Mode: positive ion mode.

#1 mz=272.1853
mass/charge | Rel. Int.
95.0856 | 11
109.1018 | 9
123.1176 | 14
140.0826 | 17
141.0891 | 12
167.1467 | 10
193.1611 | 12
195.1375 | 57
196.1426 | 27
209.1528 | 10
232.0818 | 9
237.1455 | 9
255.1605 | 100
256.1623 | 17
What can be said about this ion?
Likely formula C14H22O4 ([M+NH4]+, ion C14H26NO4+). (p = 0.92). tR 4.6 min.
Possible structures for C14H22O4 [M+NH4]+ (probability): CCC1(C(C)C)OC(=O)C(=C(C)OC(C)=O)C1C: 16%; CC(C)(C)CC(C)(C)C1=CC(=O)OC1CC(=O)O: 6%; CCC1(CC)OC(=O)C(=C(C)OC(C)=O)C1(C)C: 5%; none of these: 73%
Peaks: 95.0856: C7H11+; 109.1018: C8H13+; 123.1176: C9H15+; 195.1375: C12H19O2+ (loss of C2H7NO2); 209.1528: C13H21O2+ (loss of CH5NO2); 255.1605: C14H23O4+ (loss of NH3)

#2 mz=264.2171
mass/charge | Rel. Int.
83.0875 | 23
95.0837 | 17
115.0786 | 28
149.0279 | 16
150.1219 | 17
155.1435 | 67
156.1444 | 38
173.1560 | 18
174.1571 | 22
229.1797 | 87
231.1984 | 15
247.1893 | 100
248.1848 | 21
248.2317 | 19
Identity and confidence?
Ion formula C13H30NO4+; adduct and structure open. Class: Glycerolipids. (p = 0.91). tR 5.2 min.
Peaks: 155.1435: C10H19O+; 229.1797: C13H25O3+ (loss of H2O + NH3); 247.1893: C13H27O4+ (loss of NH3); 248.1848: C12H26NO4+ (loss of CH4)

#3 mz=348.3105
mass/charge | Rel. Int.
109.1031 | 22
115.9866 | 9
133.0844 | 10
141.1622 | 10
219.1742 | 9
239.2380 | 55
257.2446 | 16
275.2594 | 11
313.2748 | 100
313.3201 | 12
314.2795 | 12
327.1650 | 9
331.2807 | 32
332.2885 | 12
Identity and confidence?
Ion formula C19H42NO4+; adduct and structure open. (p = 0.98). tR 7.4 min.
Peaks: 141.1622: C10H21+; 239.2380: C16H31O+; 275.2594: C16H35O3+ (loss of C3H7NO); 313.2748: C19H37O3+ (loss of H2O + NH3)

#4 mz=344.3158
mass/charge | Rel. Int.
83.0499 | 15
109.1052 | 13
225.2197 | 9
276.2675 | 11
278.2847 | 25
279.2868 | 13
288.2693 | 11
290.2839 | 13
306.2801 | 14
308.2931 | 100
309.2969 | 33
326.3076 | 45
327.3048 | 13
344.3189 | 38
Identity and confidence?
Likely formula C20H41NO3 ([M+H]+, ion C20H42NO3+). (p = 0.92). tR 5.5 min.
Peaks: 83.0499: C5H7O+; 225.2197: C15H29O+; 276.2675: C19H34N+ (loss of CH8O3); 278.2847: C19H36N+ (loss of CH6O3); 290.2839: C20H36N+ (loss of 3 H2O); 308.2931: C20H38NO+ (loss of 2 H2O); 326.3076: C20H40NO2+ (loss of H2O); 344.3189: precursor

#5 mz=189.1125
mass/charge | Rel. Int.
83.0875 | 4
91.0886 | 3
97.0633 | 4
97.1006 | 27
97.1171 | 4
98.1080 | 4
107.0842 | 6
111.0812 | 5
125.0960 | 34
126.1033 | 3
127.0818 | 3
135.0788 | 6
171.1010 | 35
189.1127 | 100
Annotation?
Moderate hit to Azelaic acid, O=C(O)CCCCCCCC(=O)O; C9H16O4 as [M+H]+. The formula is firmer than the structure. In shorthand, FA 9:1;O2. Class: Lipids and lipid-like molecules > Fatty Acyls. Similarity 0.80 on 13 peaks. tR 3.2 min.
Peaks: 97.0633: C6H9O+ (loss of C3H8O3); 97.1006: C7H13+ (loss of C2H4O4); 107.0842: C8H11+ (loss of CH6O4); 111.0812: C7H11O+ (loss of C2H6O3); 125.0960: C8H13O+ (loss of CH2O2 + H2O); 171.1010: C9H15O3+ (loss of H2O); 189.1127: precursor

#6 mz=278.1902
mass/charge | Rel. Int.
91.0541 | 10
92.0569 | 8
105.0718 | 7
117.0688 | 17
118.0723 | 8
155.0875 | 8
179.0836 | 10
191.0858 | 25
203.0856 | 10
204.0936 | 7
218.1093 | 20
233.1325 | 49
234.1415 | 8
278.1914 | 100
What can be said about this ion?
Ion formula C20H24N+; adduct and structure open. Class: Dibenzocycloheptenes. (p = 1.00). tR 4.1 min.
Peaks: 91.0541: C7H7+; 117.0688: C9H9+; 191.0858: C15H11+ (loss of C5H13N); 233.1325: C18H17+ (loss of C2H7N); 278.1914: precursor

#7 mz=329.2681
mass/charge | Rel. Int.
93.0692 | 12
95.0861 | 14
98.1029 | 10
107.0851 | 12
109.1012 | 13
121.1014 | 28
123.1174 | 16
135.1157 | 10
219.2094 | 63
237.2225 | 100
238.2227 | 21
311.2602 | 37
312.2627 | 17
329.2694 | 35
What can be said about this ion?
Ion formula C19H37O4+; adduct and structure open. (p = 1.00). tR 7.0 min.
Peaks: 93.0692: C7H9+; 95.0861: C7H11+; 107.0851: C8H11+; 109.1012: C8H13+; 121.1014: C9H13+; 123.1174: C9H15+; 135.1157: C10H15+; 219.2094: C16H27+; 237.2225: C16H29O+ (loss of C3H8O3); 311.2602: C19H35O3+ (loss of H2O); 329.2694: precursor

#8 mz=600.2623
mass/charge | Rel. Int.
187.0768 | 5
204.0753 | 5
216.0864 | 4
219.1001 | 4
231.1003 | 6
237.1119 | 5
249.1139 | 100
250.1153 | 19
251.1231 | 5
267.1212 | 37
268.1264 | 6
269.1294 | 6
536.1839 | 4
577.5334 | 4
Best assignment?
Ion formula C28H42NO13+; adduct and structure open. Class: Lignan glycosides. (p = 1.00). tR 2.7 min.
Peaks: 187.0768: C12H11O2+; 231.1003: C14H15O3+; 237.1119: C13H17O4+; 267.1212: C14H19O5+

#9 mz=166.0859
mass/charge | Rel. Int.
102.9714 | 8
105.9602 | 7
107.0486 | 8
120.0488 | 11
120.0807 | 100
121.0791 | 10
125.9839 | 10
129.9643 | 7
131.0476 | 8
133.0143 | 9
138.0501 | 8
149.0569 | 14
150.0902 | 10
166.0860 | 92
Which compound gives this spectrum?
Likely formula C9H11NO2 ([M+H]+, ion C9H12NO2+). (p = 0.93). tR 0.8 min.
Possible structures (probability): Cinnamic acid, O=C(O)C=Cc1ccccc1 as [M+NH4]+: 17%; Phenylalanine, NC(Cc1ccccc1)C(=O)O as [M+H]+: 7%; none of these: 76%
Peaks: 107.0486: C7H7O+ (loss of C2H5NO); 120.0807: C8H10N+ (loss of CH2O2); 131.0476: C9H7O+ (loss of H2O + NH3); 166.0860: precursor

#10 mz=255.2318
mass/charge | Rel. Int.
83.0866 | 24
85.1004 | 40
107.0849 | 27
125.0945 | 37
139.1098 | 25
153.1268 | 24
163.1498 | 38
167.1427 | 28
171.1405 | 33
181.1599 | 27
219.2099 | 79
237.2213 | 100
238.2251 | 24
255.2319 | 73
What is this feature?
Ion formula C16H31O2+; adduct and structure open. (p = 1.00). tR 7.4 min.
Peaks: 83.0866: C6H11+; 85.1004: C6H13+; 107.0849: C8H11+; 125.0945: C8H13O+; 153.1268: C10H17O+; 167.1427: C11H19O+ (loss of C5H12O); 181.1599: C12H21O+ (loss of C4H10O); 219.2099: C16H27+ (loss of 2 H2O); 237.2213: C16H29O+ (loss of H2O); 255.2319: precursor

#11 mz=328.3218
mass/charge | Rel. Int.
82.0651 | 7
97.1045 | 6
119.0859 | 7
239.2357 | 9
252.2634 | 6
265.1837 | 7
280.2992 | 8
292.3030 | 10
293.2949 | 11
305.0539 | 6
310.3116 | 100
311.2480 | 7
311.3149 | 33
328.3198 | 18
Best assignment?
Ion formula C20H42NO2+; adduct and structure open. (p = 0.91). tR 6.2 min.
Peaks: 82.0651: C5H8N+; 119.0859: C9H11+; 239.2357: C16H31O+ (loss of C4H11NO); 280.2992: C19H38N+ (loss of CH4O2); 310.3116: C20H40NO+ (loss of H2O); 328.3198: precursor

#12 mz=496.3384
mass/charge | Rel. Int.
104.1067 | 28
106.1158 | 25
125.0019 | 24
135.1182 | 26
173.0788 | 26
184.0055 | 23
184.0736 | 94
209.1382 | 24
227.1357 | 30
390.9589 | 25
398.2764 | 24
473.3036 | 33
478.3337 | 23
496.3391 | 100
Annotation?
Lipid: LPC 16:0 (C24H50NO7P, [M+H]+). tR 6.1 min.
Peaks: 104.1067: C5H14NO+; 184.0736: C5H15NO4P+; 496.3391: precursor

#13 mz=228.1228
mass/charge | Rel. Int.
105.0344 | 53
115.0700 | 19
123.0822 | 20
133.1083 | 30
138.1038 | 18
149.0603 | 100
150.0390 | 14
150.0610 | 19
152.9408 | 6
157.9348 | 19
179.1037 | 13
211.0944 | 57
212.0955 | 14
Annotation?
Ion formula C11H18NO4+; adduct and structure open. Class: Benzene and substituted derivatives. (p = 0.94). tR 3.4 min.
Peaks: 105.0344: C7H5O+; 149.0603: C9H9O2+ (loss of C2H9NO2); 211.0944: C11H15O4+ (loss of NH3)

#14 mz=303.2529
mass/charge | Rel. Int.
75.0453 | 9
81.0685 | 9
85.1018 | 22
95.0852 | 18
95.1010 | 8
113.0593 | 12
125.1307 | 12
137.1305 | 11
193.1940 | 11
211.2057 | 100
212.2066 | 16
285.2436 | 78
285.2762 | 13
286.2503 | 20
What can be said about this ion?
Level 3: C17H34O4 | [M+H]+ | MG 14:0 or isomer. Class: monoacylglycerol. tR 6.7 min.
Peaks: 75.0453: C3H7O2+; 81.0685: C6H9+; 85.1018: C6H13+; 95.0852: C7H11+; 193.1940: C14H25+; 211.2057: C14H27O+ (loss of C3H8O3); 285.2436: C17H33O3+ (loss of H2O)

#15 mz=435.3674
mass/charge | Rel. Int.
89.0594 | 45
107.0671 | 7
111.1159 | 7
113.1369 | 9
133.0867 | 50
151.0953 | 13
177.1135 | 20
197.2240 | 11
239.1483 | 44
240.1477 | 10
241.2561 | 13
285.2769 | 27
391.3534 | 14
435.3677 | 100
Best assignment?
Likely formula C24H50O6 ([M+H]+, ion C24H51O6+). Class: Organooxygen compounds. (p = 0.94). tR 7.6 min.
Possible structures for C24H50O6 [M+H]+ (probability): CCCCCCCCCCCCCCOCCOCCOCCOCCOCCO: 47%; none of these: 53%
Peaks: 111.1159: C8H15+; 151.0953: C6H15O4+; 239.1483: C10H23O6+; 285.2769: C18H37O2+; 435.3677: precursor

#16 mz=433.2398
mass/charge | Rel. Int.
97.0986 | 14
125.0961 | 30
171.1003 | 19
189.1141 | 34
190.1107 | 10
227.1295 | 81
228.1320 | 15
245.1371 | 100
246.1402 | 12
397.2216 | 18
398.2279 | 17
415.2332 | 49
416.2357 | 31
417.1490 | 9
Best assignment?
Best ion formula, uncertain: C21H37O9+. tR 4.5 min.
Peaks: 125.0961: C8H13O+; 171.1003: C9H15O3+; 227.1295: C12H19O4+; 245.1371: C12H21O5+; 397.2216: C21H33O7+ (loss of 2 H2O); 415.2332: C21H35O8+ (loss of H2O)

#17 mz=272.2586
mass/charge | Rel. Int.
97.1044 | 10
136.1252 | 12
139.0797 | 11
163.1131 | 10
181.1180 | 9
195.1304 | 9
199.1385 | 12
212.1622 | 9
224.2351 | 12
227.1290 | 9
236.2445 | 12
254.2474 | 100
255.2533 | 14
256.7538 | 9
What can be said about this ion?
Ion formula C16H34NO2+; adduct and structure open. (p = 0.98). tR 5.1 min.
Peaks: 224.2351: C15H30N+ (loss of CH4O2); 254.2474: C16H32NO+ (loss of H2O)

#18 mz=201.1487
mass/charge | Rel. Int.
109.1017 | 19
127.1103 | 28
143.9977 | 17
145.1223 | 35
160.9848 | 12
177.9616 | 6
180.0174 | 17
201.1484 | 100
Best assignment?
Ion formula C11H21O3+; adduct and structure open. May be an in-source fragment. (p = 1.00). tR 4.4 min.
Peaks: 109.1017: C8H13+ (loss of C3H8O3); 127.1103: C8H15O+ (loss of C3H6O2); 145.1223: C8H17O2+ (loss of C3H4O); 201.1484: precursor

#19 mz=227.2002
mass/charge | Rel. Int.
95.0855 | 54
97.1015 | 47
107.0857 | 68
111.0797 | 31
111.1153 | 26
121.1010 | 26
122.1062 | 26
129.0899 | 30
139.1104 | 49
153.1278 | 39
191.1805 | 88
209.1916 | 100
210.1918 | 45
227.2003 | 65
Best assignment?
Ion formula C14H27O2+; adduct and structure open. (p = 1.00). tR 6.8 min.
Peaks: 95.0855: C7H11+; 97.1015: C7H13+; 107.0857: C8H11+; 111.0797: C7H11O+; 111.1153: C8H15+; 121.1010: C9H13+; 129.0899: C7H13O2+ (loss of C7H14); 139.1104: C9H15O+ (loss of C5H12O); 153.1278: C10H17O+ (loss of C4H10O); 191.1805: C14H23+ (loss of 2 H2O); 209.1916: C14H25O+ (loss of H2O); 227.2003: precursor

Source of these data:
Sample origin: Homo sapiens
Instrument: maXis
Study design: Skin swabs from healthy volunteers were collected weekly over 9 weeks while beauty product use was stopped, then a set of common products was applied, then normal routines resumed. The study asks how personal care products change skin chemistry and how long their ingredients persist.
This injection: time: week 5.5; treatment: common beauty products applied; clinical group: healthy; material: skin swab, Arm; method: C18 positive ESI, maXis Q-TOF
Project: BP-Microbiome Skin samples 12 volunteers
